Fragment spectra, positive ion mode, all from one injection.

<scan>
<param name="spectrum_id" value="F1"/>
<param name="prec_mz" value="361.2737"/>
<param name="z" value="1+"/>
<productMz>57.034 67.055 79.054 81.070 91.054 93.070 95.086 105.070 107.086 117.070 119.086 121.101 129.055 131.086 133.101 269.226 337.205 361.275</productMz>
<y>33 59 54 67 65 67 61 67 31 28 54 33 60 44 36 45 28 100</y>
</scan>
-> Composition C23H37O3+; not identified further. Retention time: 7.3 min.
Peaks: 361.275: precursor; 269.226: C20H29+ (loss of C3H8O3); 133.101: C10H13+; 131.086: C10H11+; 129.055: C6H9O3+; 121.101: C9H13+; 119.086: C9H11+; 117.070: C9H9+; 107.086: C8H11+; 105.070: C8H9+; 95.086: C7H11+; 93.070: C7H9+; 91.054: C7H7+; 81.070: C6H9+; 79.054: C6H7+; 67.055: C5H7+; 57.034: C3H5O+

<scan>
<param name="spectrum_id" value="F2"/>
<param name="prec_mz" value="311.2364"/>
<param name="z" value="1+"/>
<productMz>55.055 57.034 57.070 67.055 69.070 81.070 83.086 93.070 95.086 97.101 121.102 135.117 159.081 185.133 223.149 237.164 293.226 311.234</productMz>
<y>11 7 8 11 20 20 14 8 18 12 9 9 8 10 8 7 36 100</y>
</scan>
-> No annotation. Retention time: 7.2 min.

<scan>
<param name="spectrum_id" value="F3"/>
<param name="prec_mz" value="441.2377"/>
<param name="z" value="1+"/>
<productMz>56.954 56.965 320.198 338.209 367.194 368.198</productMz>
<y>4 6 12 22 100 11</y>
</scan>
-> No confident match or formula. Retention time: 7.3 min.

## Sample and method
Sample origin: Mus musculus
Acquired on: Q Exactive
Material: ileum
Extract: methanol-water (1:1)
Method: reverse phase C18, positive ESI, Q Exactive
Data set: ABX 3D Mouse Plates 1-16
Accession: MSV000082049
